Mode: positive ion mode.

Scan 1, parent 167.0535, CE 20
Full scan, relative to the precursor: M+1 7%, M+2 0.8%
42.0330 44 C2H4N+ (loss of C4H3N3O2)
55.0282 31
67.0286 5 C3H3N2+ (loss of C3H4N2O2)
69.0433 8 C3H5N2+ (loss of C3H2N2O2)
124.0484 100 C5H6N3O+ (loss of HNCO)
125.0515 7
142.0596 6
150.0274 28 C6H4N3O2+ (loss of NH3)
167.0542 57 C6H7N4O2+ precursor
Annotation: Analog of 7-MeG (Cn1cnc2[nH]c(=N)nc(O)c21); mass difference +0.9840, +O -HN. 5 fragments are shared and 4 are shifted. Formula C6H6N4O2, [M+H]+. The scaffold is a hypothesis. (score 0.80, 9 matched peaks). RT = 5.0 min

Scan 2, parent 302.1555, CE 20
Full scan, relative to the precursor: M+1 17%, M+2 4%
41.0382 7 C3H5+
43.0171 10 C2H3O+
45.0327 8 C2H5O+
57.0331 6 C3H5O+
60.0802 26 C3H10N+
71.0486 12 C4H7O+
73.0273 6 C3H5O2+
85.0275 30 C4H5O2+
113.0575 7 C6H9O2+ (loss of C8H15NO4)
127.0368 100 C6H7O3+ (loss of C8H17NO3)
197.0782 9 C10H13O4+ (loss of C4H11NO2)
225.0740 8 C11H13O5+ (loss of C3H11NO)
243.0822 6 C11H15O6+ (loss of C3H9N)
302.1551 31 C14H24NO6+ precursor
Annotation: C14H24NO6+; most likely C14H23NO6 as [M+H]+. No structure assigned. Likely class: Fatty Acyls. Estimated probability 0.91. RT = 5.3 min

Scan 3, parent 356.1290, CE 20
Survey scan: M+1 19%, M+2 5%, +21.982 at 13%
73.0271 6 C3H5O2+
93.0700 6 C7H9+
95.0118 6 C5H3O2+
121.0277 6 C7H5O2+
121.0630 100 C8H9O+
122.0656 18
138.0906 15 C8H12NO+
140.0438 8
141.0147 10
180.0631 8 C9H10NO3+ (loss of C7H12O5)
180.0998 91 C10H14NO2+ (loss of C6H8O6)
181.1033 22
183.1104 5
197.0634 10 C6H13O7+ (loss of C10H9NO)
Annotation: C16H22NO8+; most likely C16H21NO8 as [M+H]+. No structure assigned. Likely class: Organooxygen compounds. Estimated probability 0.94. RT = 5.8 min.
Ranked candidates for C16H21NO8 [M+H]+: 21% CC(=O)NCCc1ccc(OC2OC(C(=O)O)C(O)C(O)C2O)cc1 (in silico) | 79% something else

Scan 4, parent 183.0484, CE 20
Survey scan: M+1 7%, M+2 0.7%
43.0283 100
55.0278 19 C2H3N2+ (loss of C4H4N2O3)
58.0284 11 C2H4NO+ (loss of C4H3N3O2)
69.0070 5 C2HN2O+ (loss of C4H6N2O2)
70.0384 14
96.0172 5 C3H2N3O+ (loss of C3H5NO2)
98.0337 12 C3H4N3O+ (loss of C3H3NO2)
124.0131 10 C4H2N3O2+ (loss of C2H5NO)
124.0745 14
126.0283 31 C4H4N3O2+ (loss of C2H3NO)
128.0435 5 C4H6N3O2+ (loss of C2HNO)
152.0057 6
155.0548 70 C5H7N4O2+ (loss of CO)
183.0491 50 C6H7N4O3+ precursor
Annotation: Ion formula C6H7N4O3+; adduct and structure open. Likely class: Imidazopyrimidines. Estimated probability 1.00. RT = 5.0 min

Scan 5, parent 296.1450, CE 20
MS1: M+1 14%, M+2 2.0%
44.0494 10 C2H6N+
45.0578 4
57.0325 9 C3H5O+
58.0647 5 C3H8N+
60.0800 62 C3H10N+
85.0272 100 C4H5O2+
86.0301 9
107.0471 23 C7H7O+ (loss of C8H15NO4)
144.0996 5 C7H14NO2+ (loss of C8H8O3)
169.1315 4
237.0733 13 C12H13O5+ (loss of C3H9N)
238.0753 4
296.1449 71 C15H22NO5+ precursor
Annotation: Ion formula C15H22NO5+; adduct and structure open. Likely class: Fatty Acyls. Estimated probability 1.00. RT = 5.7 min.
Ranked candidates for C15H21NO5 [M+H]+: 28% 4-hydroxyphenylacetoylcarnitine, C[N+](C)(C)CC(CC(=O)[O-])OC(=O)Cc1ccc(O)cc1 | 3% C[N+](C)(C)CC(CC(=O)[O-])OC(=O)Cc1cccc(O)c1 (in silico) | 69% something else

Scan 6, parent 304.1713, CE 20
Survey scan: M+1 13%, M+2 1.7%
41.0382 13 C3H5+
43.0173 100 C2H3O+
45.0331 15 C2H5O+
55.0532 14 C4H7+
57.0328 24 C3H5O+
60.0803 19 C3H10N+
73.0266 9 C3H5O2+
85.0267 15 C4H5O2+
125.0576 11 C7H9O2+ (loss of C7H17NO4)
129.0523 86 C6H9O3+ (loss of C8H17NO3)
141.0157 16 C6H5O4+ (loss of C8H21NO2)
143.0686 8 C7H11O3+ (loss of C7H15NO3)
245.0974 8
304.1708 21 C14H26NO6+ precursor
Annotation: Ion formula C14H26NO6+; adduct and structure open. Likely class: Fatty Acyls. Estimated probability 0.99. RT = 5.7 min

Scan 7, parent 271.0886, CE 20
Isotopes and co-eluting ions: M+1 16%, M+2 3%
43.0174 20 C2H3O+
45.0329 7 C2H5O+
55.0172 32 C3H3O+
57.0328 54 C3H5O+
59.0482 10 C3H7O+
61.0275 7 C2H5O2+
69.0324 7 C4H5O+
71.0116 6 C3H3O2+
73.0277 15 C3H5O2+ (loss of C8H10N2O4)
85.0277 7 C4H5O2+ (loss of C7H10N2O4)
115.0374 5 C5H7O3+ (loss of C6H8N2O3)
122.0219 97 C6H4NO2+ (loss of C5H11NO4)
139.0482 100 C6H7N2O2+ (loss of C5H8O4)
140.0518 9
Annotation: C11H15N2O6+; most likely C11H14N2O6 as [M+H]+. No structure assigned. Estimated probability 0.92. RT = 4.9 min

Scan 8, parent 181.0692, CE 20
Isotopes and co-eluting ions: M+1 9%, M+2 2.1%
42.0334 55 C2H4N+ (loss of C5H5N3O2)
43.0175 5 C2H3O+ (loss of C5H6N4O)
56.0487 5 C3H6N+ (loss of C4H3N3O2)
67.0283 14 C3H3N2+ (loss of C4H6N2O2)
69.0437 20 C3H5N2+ (loss of C4H4N2O2)
83.0604 5 C4H7N2+ (loss of C3H2N2O2)
110.0690 21 C5H8N3+ (loss of C2HNO2)
122.0555 5
135.0638 11
137.0802 19 C6H9N4+ (loss of CO2)
138.0641 84 C6H8N3O+ (loss of HNCO)
139.0667 10
163.0590 22 C7H7N4O+ (loss of H2O)
181.0697 100 C7H9N4O2+ precursor
Annotation: Ion formula C7H9N4O2+; adduct and structure open. Likely class: Imidazopyrimidines. Estimated probability 1.00. RT = 5.6 min

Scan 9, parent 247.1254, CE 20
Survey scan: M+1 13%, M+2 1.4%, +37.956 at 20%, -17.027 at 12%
55.0534 9 C4H7+ (loss of C6H12N2O5)
56.0486 5 C3H6N+ (loss of C7H13NO5)
72.0796 100 C4H10N+ (loss of C6H9NO5)
84.0430 28 C4H6NO+ (loss of C6H13NO4)
118.0845 15 C5H12NO2+ (loss of C5H7NO3)
130.0485 8 C5H8NO3+ (loss of C5H11NO2)
156.0987 4
184.0932 28
230.0983 12
Annotation: Ion formula C10H19N2O5+; adduct and structure open. Likely class: Carboxylic acids and derivatives. Estimated probability 1.00. RT = 5.0 min

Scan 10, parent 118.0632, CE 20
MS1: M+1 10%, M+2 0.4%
41.0374 12 C3H5+ (loss of C5H3N)
50.0157 9
51.0219 46 C4H3+ (loss of C4H5N)
53.0011 12
55.0515 7
63.0222 28 C5H3+ (loss of C3H5N)
65.0376 56 C5H5+ (loss of C3H3N)
65.0511 9
66.0469 7
67.0541 8
91.0531 100 C7H7+ (loss of HCN)
92.0568 13
116.0566 8
118.0638 78
Annotation: Ion formula C8H8N+; adduct and structure open. Estimated probability 1.00. RT = 5.9 min

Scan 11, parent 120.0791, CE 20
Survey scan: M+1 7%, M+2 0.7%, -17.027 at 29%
42.0332 13 C2H4N+ (loss of C6H6)
50.0146 26
51.0222 100 C4H3+ (loss of C4H7N)
52.0259 6
53.0376 57 C4H5+ (loss of C4H5N)
65.0377 12 C5H5+ (loss of C3H5N)
77.0380 12 C6H5+ (loss of C2H5N)
91.0520 6 C7H7+ (loss of CH3N)
103.0528 23 C8H7+ (loss of NH3)
120.0792 7 C8H10N+ precursor
Annotation: Ion formula C8H10N+; adduct and structure open. Estimated probability 1.00. RT = 5.1 min

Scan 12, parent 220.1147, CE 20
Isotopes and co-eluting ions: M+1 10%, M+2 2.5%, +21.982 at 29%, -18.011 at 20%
41.0376 15 C3H5+ (loss of C6H13NO5)
42.0332 33 C2H4N+ (loss of C7H14O5)
43.0172 100 C2H3O+ (loss of C7H15NO4)
56.0120 22 C2H2NO+ (loss of C7H16O4)
57.0689 22 C4H9+ (loss of C5H9NO5)
59.0484 23 C3H7O+ (loss of C6H11NO4)
65.0381 14 C5H5+ (loss of C4H13NO5)
67.0527 18 C5H7+ (loss of C4H11NO5)
70.0285 11 C3H4NO+ (loss of C6H14O4)
72.0425 30 C3H6NO+ (loss of C6H12O4)
124.0746 19 C7H10NO+ (loss of C2H8O4)
184.0928 16
202.1060 20 C9H16NO4+ (loss of H2O)
203.1076 12
Annotation: C9H18NO5+; most likely C9H17NO5 as [M+H]+. No structure assigned. Estimated probability 0.95. RT = 5.5 min.
Ranked candidates for C9H17NO5 [M+H]+: 22% pantothenic acid, CC(C)(CO)C(O)C(=O)NCCC(=O)O | 78% something else

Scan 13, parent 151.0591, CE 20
42.0336 67 C2H4N+ (loss of C4H3N3O)
43.0175 7 C2H3O+ (loss of C4H4N4)
53.0376 25 C4H5+ (loss of C2H2N4O)
55.0283 100 C2H3N2+ (loss of C4H4N2O)
65.0132 12 C3HN2+ (loss of C3H6N2O)
67.0280 12 C3H3N2+ (loss of C3H4N2O)
69.0441 8 C3H5N2+ (loss of C3H2N2O)
80.0475 7 C5H6N+ (loss of CHN3O)
81.0069 6 C3HN2O+ (loss of C3H6N2)
94.0382 6 C4H4N3+ (loss of C2H3NO)
110.0341 30 C4H4N3O+ (loss of C2H3N)
122.0355 6 C5H4N3O+ (loss of CH3N)
135.0237 11
151.0586 38
Annotation: Ion formula C6H7N4O+; adduct and structure open. Likely class: Imidazopyrimidines. Estimated probability 1.00. RT = 5.1 min

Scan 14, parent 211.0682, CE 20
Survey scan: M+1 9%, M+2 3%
53.0370 5 C4H5+ (loss of C5H6N2O4)
55.0408 6
70.0645 14 C4H8N+ (loss of C5H3NO4)
86.0588 5 C4H8NO+ (loss of C5H3NO3)
108.0423 9 C6H6NO+ (loss of C3H5NO3)
109.0504 6
138.0529 8 C7H8NO2+ (loss of C2H3NO2)
150.0401 10
165.0637 100 C8H9N2O2+ (loss of CH2O2)
166.0672 7
211.0684 23 C9H11N2O4+ precursor
Annotation: C9H11N2O4+; most likely C9H10N2O4 as [M+H]+. No structure assigned. Estimated probability 0.97. RT = 5.2 min

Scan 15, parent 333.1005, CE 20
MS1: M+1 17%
124.0481 38
150.0273 7
167.0535 100
168.0507 7 C5H6N5O2+ (loss of C7H7N3O2)
Annotation: Ion formula C12H13N8O4+; adduct and structure open. Likely class: Imidazopyrimidines. Estimated probability 0.98. RT = 4.9 min

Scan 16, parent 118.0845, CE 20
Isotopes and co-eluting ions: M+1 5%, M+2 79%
42.0338 17 C2H4N+ (loss of C3H8O2)
42.0425 23
50.0147 35
51.0224 100 C4H3+ (loss of CH9NO2)
52.0174 29 C3H2N+ (loss of C2H10O2)
53.0383 29 C4H5+ (loss of CH7NO2)
55.0560 20
56.0488 24 C3H6N+ (loss of C2H6O2)
57.0574 40
57.9639 5
65.0371 30 C5H5+ (loss of 2 H2O + NH3)
72.0806 30 C4H10N+ (loss of CH2O2)
80.0475 29
92.0567 21
Annotation: Ion formula C5H12NO2+; adduct and structure open. May be an in-source fragment. Estimated probability 0.94. RT = 5.0 min

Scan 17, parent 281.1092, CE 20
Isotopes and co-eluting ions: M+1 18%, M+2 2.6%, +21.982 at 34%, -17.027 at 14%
83.0591 4 C4H7N2+ (loss of C9H10O5)
84.0429 26 C4H6NO+ (loss of C9H11NO4)
107.0473 69 C7H7O+ (loss of C6H10N2O4)
108.0506 5
129.0637 18 C5H9N2O2+ (loss of C8H8O3)
130.0475 100 C5H8NO3+ (loss of C8H9NO2)
131.0513 6
147.0737 24
152.0687 20 C8H10NO2+ (loss of C5H7NO3)
Annotation: C13H17N2O5+; most likely C13H16N2O5 as [M+H]+. No structure assigned. Likely class: Carboxylic acids and derivatives. Estimated probability 1.00. RT = 5.6 min.
Ranked candidates for C13H16N2O5 [M+H]+: 21% NC(=O)CCC(NC(=O)Cc1ccc(O)cc1)C(=O)O (in silico) | 8% 3-hydroxyphenylacetoylglutamine, NC(=O)CCC(NC(=O)Cc1cccc(O)c1)C(=O)O | 71% something else

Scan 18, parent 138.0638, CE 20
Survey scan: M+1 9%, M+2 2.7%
42.0332 100 C2H4N+ (loss of C4H4N2O)
54.0330 6 C3H4N+ (loss of C3H4N2O)
56.0489 16 C3H6N+ (loss of C3H2N2O)
69.0434 4 C3H5N2+ (loss of C3H3NO)
Annotation: C6H8N3O+; most likely C6H7N3O as [M+H]+. No structure assigned. Estimated probability 0.93. RT = 5.6 min

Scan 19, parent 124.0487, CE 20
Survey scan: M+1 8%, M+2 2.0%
42.0333 100 C2H4N+ (loss of C3H2N2O)
55.0282 57 C2H3N2+ (loss of C3H3NO)
56.0121 11 C2H2NO+ (loss of C3H4N2)
67.0280 34 C3H3N2+ (loss of C2H3NO)
69.0437 40 C3H5N2+ (loss of C2HNO)
124.0487 8 C5H6N3O+ precursor
Annotation: C5H6N3O+; most likely C5H5N3O as [M+H]+. No structure assigned. Estimated probability 0.99. RT = 4.9 min

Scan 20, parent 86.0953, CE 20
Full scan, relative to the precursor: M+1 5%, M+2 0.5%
40.0253 28
41.0388 100 C3H5+ (loss of C2H7N)
42.0420 37
44.0182 53
44.0483 26 C2H6N+ (loss of C3H6)
57.0567 31
57.9784 35
69.0679 18 C5H9+ (loss of NH3)
86.0945 42 C5H12N+ precursor
Annotation: C5H12N+; most likely C5H11N as [M+H]+. No structure assigned. Estimated probability 0.94. RT = 5.7 min.
Ranked candidates for C5H11N [M+H]+: 44% Cyclopentylamine, NC1CCCC1 | 14% Piperidine, C1CCNCC1 | 42% something else

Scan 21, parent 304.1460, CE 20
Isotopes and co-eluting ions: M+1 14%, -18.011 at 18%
42.0330 36 C2H4N+
43.0171 100 C2H3O+
44.0490 58 C2H6N+
46.0282 31 CH4NO+
60.0796 55 C3H10N+
70.0280 92 C3H4NO+
74.0226 35 C2H4NO2+
85.0276 58 C4H5O2+
86.0957 85 C5H12N+
132.0993 49
143.1163 33 C7H15N2O+ (loss of C5H7NO5)
145.0591 66 C5H9N2O3+ (loss of C7H13NO3)
199.0931 38 C5H15N2O6+ (loss of C7H7N)
240.1295 31
Annotation: C12H22N3O6+; most likely C12H21N3O6 as [M+H]+. No structure assigned. Estimated probability 0.98. RT = 5.8 min

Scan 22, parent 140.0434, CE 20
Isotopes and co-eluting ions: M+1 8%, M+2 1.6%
42.0332 100 C2H4N+ (loss of C3H2N2O2)
43.0175 14 C2H3O+ (loss of C3H3N3O)
43.0286 7
44.0127 10 CH2NO+ (loss of C4H4N2O)
54.0206 5
55.0285 4 C2H3N2+ (loss of C3H3NO2)
69.0436 28 C3H5N2+ (loss of C2HNO2)
71.0230 14 C2H3N2O+ (loss of C3H3NO)
Annotation: Ion formula C5H6N3O2+; adduct and structure open. May be an in-source fragment. Estimated probability 1.00. RT = 5.8 min

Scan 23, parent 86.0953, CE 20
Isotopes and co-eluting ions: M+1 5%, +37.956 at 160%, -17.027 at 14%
41.0375 78 C3H5+ (loss of C2H7N)
44.0120 47
44.0484 79 C2H6N+ (loss of C3H6)
55.0529 38 C4H7+ (loss of CH5N)
58.0668 36
61.8946 8
69.0703 48 C5H9+ (loss of NH3)
74.1002 8
86.0940 100
Annotation: Ion formula C5H12N+; adduct and structure open. Estimated probability 1.00. RT = 4.9 min

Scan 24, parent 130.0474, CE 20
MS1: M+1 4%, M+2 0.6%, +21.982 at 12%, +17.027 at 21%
50.0146 25
51.0222 100 C4H3+ (loss of CH5NO3)
53.0388 17 C4H5+ (loss of CH3NO3)
56.0484 18 C3H6N+ (loss of C2H2O3)
91.0526 16
Annotation: C5H8NO3+; most likely C5H7NO3 as [M+H]+. No structure assigned. Estimated probability 0.97. RT = 5.6 min.
Ranked candidates for C5H7NO3 [M+H]+: 10% Pyroglutamic acid, O=C1CCC(C(=O)O)N1 | 4% 4-hydroxy-2,3-dihydro-1H-pyrrole-2-carboxylic acid, O=C(O)C1CC(O)=CN1 | 86% something else

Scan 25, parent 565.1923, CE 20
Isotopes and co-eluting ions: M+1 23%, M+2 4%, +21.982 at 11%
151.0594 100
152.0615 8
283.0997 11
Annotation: Ion formula C22H29N8O10+; adduct and structure open. Estimated probability 0.90. RT = 5.2 min.
Ranked candidates for C11H14N4O5 [2M+H]+: 30% 6-O-methylinosine, COc1ncnc2c1ncn2C1OC(CO)C(O)C1O | 12% 1-Methylinosine, Cn1cnc2c(ncn2C2OC(CO)C(O)C2O)c1=O | 3% dehydrocoformycin, O=C1CNC=Nc2c1ncn2C1OC(CO)C(O)C1O | 55% something else

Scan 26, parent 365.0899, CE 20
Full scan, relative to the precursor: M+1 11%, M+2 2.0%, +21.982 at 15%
43.0286 9
55.0287 7 C2H3N2+
126.0277 15
155.0540 10
183.0489 100
184.0518 6
Annotation: Ion formula C12H13N8O6+; adduct and structure open. Likely class: Imidazopyrimidines. Estimated probability 0.91. RT = 5.0 min

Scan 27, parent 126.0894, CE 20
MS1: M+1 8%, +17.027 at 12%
41.0380 52 C3H5+ (loss of C4H7NO)
42.0326 11 C2H4N+ (loss of C5H8O)
43.0535 16 C3H7+ (loss of C4H5NO)
44.9794 8
53.0015 18 C3HO+ (loss of C4H11N)
54.0338 7 C3H4N+ (loss of C4H8O)
55.0539 10 C4H7+ (loss of C3H5NO)
58.0651 10 C3H8N+ (loss of C4H4O)
68.0483 10 C4H6N+ (loss of C3H6O)
69.0321 69 C4H5O+ (loss of C3H7N)
70.0356 10
70.0636 100 C4H8N+ (loss of C3H4O)
98.0579 46 C5H8NO+ (loss of C2H4)
126.0903 41 C7H12NO+ precursor
Annotation: Ion formula C7H12NO+; adduct and structure open. May be an in-source fragment. Estimated probability 0.97. RT = 5.7 min

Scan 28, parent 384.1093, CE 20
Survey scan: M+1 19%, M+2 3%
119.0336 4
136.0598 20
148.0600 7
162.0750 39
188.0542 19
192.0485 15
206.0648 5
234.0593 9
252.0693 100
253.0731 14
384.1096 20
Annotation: [M+H]+ of C14H17N5O8: S-N6-succinyladenosine, O=C(O)CC(Nc1ncnc2c1ncn2C1OC(CO)C(O)C1O)C(=O)O. Likely class: Purine nucleosides. Estimated probability 0.96. RT = 5.5 min.
Ranked candidates for C14H17N5O8 [M+H]+: 96% S-N6-succinyladenosine, O=C(O)CC(Nc1ncnc2c1ncn2C1OC(CO)C(O)C1O)C(=O)O | 4% something else

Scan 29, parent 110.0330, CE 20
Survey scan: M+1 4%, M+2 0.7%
40.0174 4 C2H2N+ (loss of C2H2N2O)
55.0281 100 C2H3N2+ (loss of C2HNO)
Annotation: Ion formula C4H4N3O+; adduct and structure open. May be an in-source fragment. Estimated probability 0.91. RT = 5.2 min

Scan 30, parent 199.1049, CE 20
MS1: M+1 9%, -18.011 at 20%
42.0337 22 C2H4N+ (loss of C7H11NO3)
43.0177 26 C2H3O+ (loss of C7H12N2O2)
44.0488 17 C2H6N+ (loss of C7H9NO3)
55.0169 20 C3H3O+ (loss of C6H12N2O2)
61.0277 62 C2H5O2+ (loss of C7H10N2O)
66.0327 20 C4H4N+ (loss of C5H11NO3)
68.0484 18 C4H6N+ (loss of C5H9NO3)
109.0736 100 C6H9N2+ (loss of C3H6O3)
121.0732 30
133.0731 36
135.0897 47 C8H11N2+ (loss of CH2O2 + H2O)
151.0832 22
163.0838 35
199.1048 52 C9H15N2O3+ precursor
Annotation: C9H15N2O3+; most likely C9H14N2O3 as [M+H]+. No structure assigned. Likely class: Diazines. Estimated probability 0.90. RT = 5.2 min.
Ranked candidates for C9H14N2O3 [M+H]+: 28% 2-Methyl-3-(2',3',4'-trihydroxybutyl)pyrazine, Cc1nccnc1CC(O)C(O)CO | 14% 4-(6-methylpyrazin-2-yl)butane-1,2,3-triol, Cc1cncc(CC(O)C(O)CO)n1 | 58% something else

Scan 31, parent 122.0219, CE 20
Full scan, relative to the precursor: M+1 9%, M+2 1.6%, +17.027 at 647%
41.0381 22
42.0214 20
43.0545 17
51.0335 20
53.0017 50 C3HO+ (loss of C3H3NO)
53.0375 17
54.0333 97
55.0284 46
56.0509 20
65.0398 30
66.0331 100 C4H4N+ (loss of C2O2)
67.0165 22 C4H3O+ (loss of C2HNO)
69.0439 37
78.0326 22 C5H4N+ (loss of CO2)
Annotation: Ion formula C6H4NO2+; adduct and structure open. This ion alone may not settle the call. Estimated probability 0.93. RT = 4.9 min

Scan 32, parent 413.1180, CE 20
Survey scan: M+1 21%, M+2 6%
97.0266 8
119.0333 7
130.0485 10 C5H8NO3+
136.0598 100
137.0628 5
162.0195 9
200.0351 5
218.0462 9
413.1206 5 C15H21N6O6S+ precursor
Annotation: C15H21N6O6S+; most likely C15H20N6O6S as [M+H]+. No structure assigned. Likely class: 5'-deoxyribonucleosides. Estimated probability 0.98. RT = 5.1 min.
Ranked candidates for C15H20N6O6S [M+H]+: 22% CC(=O)NC(CSCC1OC(n2cnc3c(N)ncnc32)C(O)C1O)C(=O)O (in silico) | 78% something else

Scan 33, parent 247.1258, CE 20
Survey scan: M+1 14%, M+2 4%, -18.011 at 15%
41.0376 14 C3H5+
43.0171 69 C2H3O+
43.0536 10 C3H7+
44.0490 87 C2H6N+
46.0283 66 CH4NO+
69.0692 16 C5H9+ (loss of C5H10N2O5)
70.0275 100 C3H4NO+ (loss of C7H15NO4)
74.0226 63 C2H4NO2+ (loss of C8H15NO3)
86.0953 88 C5H12N+ (loss of C5H7NO5)
110.0221 11 C5H4NO2+ (loss of C5H15NO3)
132.1009 42 C6H14NO2+ (loss of C4H5NO3)
133.1051 7
155.1167 9 C8H15N2O+ (loss of C2H4O4)
201.1209 28 C9H17N2O3+ (loss of CH2O2)
Annotation: C10H19N2O5+; most likely C10H18N2O5 as [M+H]+. No structure assigned. Estimated probability 0.99. RT = 5.6 min.
Ranked candidates for C10H18N2O5 [M+H]+: 35% beta-Aspartylleucine, CC(C)CC(NC(=O)CC(N)C(=O)O)C(=O)O | 65% something else

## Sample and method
Organism: Homo sapiens
Acquired on: Bruker TIMS tof MS
Material: urine
Extract: untreated raw urine
Sample: chromatography: Reversed phase; Bruker Intensity Solo 1.8 C18-2 (2.1 × 100 mm 1.8 μm 90 Å); sample source: Urine; factor: Metabolite peak Area
Dataset: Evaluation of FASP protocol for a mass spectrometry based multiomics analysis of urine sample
